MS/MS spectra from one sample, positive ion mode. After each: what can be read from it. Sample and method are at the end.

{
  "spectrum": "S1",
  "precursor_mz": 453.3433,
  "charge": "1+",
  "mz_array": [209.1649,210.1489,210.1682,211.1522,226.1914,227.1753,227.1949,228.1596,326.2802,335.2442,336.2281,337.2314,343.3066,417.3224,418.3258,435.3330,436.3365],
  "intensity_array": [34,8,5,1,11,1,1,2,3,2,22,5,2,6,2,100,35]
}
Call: The ion is C24H45N4O4+. Class: Lactams. Confidence 1.00. Retention time: 71.7 min.
Peak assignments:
  435.3330: C24H43N4O3+ (loss of H2O)
  417.3224: C24H41N4O2+ (loss of 2 H2O)
  336.2281: C18H30N3O3+
  226.1914: C12H24N3O+
  210.1489: C12H20NO2+
  209.1649: C12H21N2O+

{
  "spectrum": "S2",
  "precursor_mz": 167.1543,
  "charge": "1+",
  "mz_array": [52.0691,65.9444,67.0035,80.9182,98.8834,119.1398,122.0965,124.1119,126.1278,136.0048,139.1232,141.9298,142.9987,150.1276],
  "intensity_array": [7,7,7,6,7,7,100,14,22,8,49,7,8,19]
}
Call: The ion is C10H19N2+. Confidence 1.00. Retention time: 71.9 min.
Peak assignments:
  150.1276: C10H16N+ (loss of NH3)
  139.1232: C8H15N2+ (loss of C2H4)
  126.1278: C8H16N+ (loss of C2H3N)
  124.1119: C8H14N+ (loss of C2H5N)
  122.0965: C8H12N+ (loss of C2H7N)

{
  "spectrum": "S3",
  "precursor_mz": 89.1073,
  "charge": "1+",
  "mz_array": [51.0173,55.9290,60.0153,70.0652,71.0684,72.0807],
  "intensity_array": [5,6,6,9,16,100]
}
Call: Ion C4H13N2+, likely [M+H]+ of C4H12N2; structure open. Class: Organonitrogen compounds. Confidence 0.97. Retention time: 72.5 min.
Possible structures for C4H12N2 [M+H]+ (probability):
  1,1-Dimethylethylenediamine, CN(C)CCN 7%
  Putrescine, NCCCCN 4%
  not listed 89%
Peak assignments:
  72.0807: C4H10N+ (loss of NH3)

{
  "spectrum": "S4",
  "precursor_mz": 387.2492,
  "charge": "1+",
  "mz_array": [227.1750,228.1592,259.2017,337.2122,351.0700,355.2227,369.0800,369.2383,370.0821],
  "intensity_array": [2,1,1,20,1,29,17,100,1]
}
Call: Ion C19H35N2O6+, likely [M+H]+ of C19H34N2O6; structure open. Confidence 0.98. Retention time: 72.7 min.
Possible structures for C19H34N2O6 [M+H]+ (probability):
  COC(=O)CCCCC(=O)NCCCCCCNC(=O)CCCCC(=O)O (in silico) 14%
  not listed 86%
Peak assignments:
  369.2383: C19H33N2O5+ (loss of H2O)
  355.2227: C18H31N2O5+ (loss of CH4O)
  337.2122: C18H29N2O4+ (loss of CH6O2)

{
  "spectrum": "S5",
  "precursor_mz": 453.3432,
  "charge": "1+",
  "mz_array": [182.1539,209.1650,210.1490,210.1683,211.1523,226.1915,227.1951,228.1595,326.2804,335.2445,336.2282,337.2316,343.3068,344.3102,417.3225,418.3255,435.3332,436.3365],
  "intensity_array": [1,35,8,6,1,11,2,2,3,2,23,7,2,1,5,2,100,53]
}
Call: The ion is C24H45N4O4+. Class: Lactams. Confidence 1.00. Retention time: 72.8 min.
Peak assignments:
  435.3332: C24H43N4O3+ (loss of H2O)
  417.3225: C24H41N4O2+ (loss of 2 H2O)
  336.2282: C18H30N3O3+
  226.1915: C12H24N3O+
  210.1490: C12H20NO2+
  209.1650: C12H21N2O+

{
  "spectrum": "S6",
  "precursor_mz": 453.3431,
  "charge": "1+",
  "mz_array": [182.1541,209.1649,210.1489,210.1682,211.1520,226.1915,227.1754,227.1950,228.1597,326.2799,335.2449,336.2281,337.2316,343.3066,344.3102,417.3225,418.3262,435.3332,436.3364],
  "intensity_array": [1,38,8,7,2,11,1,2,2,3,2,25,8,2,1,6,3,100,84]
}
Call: The ion is C24H45N4O4+. Class: Lactams. Confidence 1.00. Retention time: 73.8 min.
Peak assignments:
  435.3332: C24H43N4O3+ (loss of H2O)
  417.3225: C24H41N4O2+ (loss of 2 H2O)
  336.2281: C18H30N3O3+
  226.1915: C12H24N3O+
  210.1489: C12H20NO2+
  209.1649: C12H21N2O+

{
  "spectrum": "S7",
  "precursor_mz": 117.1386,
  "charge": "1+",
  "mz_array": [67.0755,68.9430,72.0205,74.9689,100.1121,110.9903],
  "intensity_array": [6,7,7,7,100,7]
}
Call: Ion C6H17N2+, likely [M+H]+ of C6H16N2; structure open. Class: Organonitrogen compounds. Confidence 0.99. Retention time: 74.5 min.
Possible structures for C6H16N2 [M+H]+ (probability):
  1,6-Hexanediamine, NCCCCCCN 47%
  2-propan-2-ylpropane-1,3-diamine, CC(C)C(CN)CN 6%
  N',N'-diethylethane-1,2-diamine, CCN(CC)CCN 4%
  not listed 43%
Peak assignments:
  100.1121: C6H14N+ (loss of NH3)

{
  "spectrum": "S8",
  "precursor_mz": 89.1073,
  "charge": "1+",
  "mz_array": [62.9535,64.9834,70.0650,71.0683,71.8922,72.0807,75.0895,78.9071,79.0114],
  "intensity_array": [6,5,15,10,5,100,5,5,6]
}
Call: Ion C4H13N2+, likely [M+H]+ of C4H12N2; structure open. Class: Organonitrogen compounds. Confidence 0.96. Retention time: 75.6 min.
Possible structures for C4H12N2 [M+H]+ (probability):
  1,1-Dimethylethylenediamine, CN(C)CCN 7%
  Putrescine, NCCCCN 4%
  not listed 89%
Peak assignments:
  72.0807: C4H10N+ (loss of NH3)

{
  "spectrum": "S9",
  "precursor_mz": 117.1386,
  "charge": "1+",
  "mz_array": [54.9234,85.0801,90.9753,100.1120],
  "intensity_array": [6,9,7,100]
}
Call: Ion C6H17N2+, likely [M+H]+ of C6H16N2; structure open. Class: Organonitrogen compounds. Confidence 0.99. Retention time: 77.7 min.
Possible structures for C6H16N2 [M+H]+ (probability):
  1,6-Hexanediamine, NCCCCCCN 32%
  2-ethylbutane-1,3-diamine, CCC(CN)C(C)N 4%
  N',N'-diethylethane-1,2-diamine, CCN(CC)CCN 4%
  not listed 60%
Peak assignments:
  100.1120: C6H14N+ (loss of NH3)

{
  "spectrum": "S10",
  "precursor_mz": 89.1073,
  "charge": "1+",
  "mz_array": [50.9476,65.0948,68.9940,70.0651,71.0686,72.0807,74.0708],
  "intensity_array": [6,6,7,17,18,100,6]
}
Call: Ion C4H13N2+, likely [M+H]+ of C4H12N2; structure open. Class: Organonitrogen compounds. Confidence 0.97. Retention time: 77.8 min.
Possible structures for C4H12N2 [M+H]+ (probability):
  1,1-Dimethylethylenediamine, CN(C)CCN 7%
  Putrescine, NCCCCN 4%
  not listed 89%
Peak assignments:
  72.0807: C4H10N+ (loss of NH3)

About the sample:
Source given for the study: environmental samples
MS platform: LTQ Orbitrap Velos Pro
Sample: treatment: DBNPA biocide; setting: East Elk stream; health: hydraulic fracturing unimpacted; material: stream water; time: day 14; microcosm type: biotic
Project: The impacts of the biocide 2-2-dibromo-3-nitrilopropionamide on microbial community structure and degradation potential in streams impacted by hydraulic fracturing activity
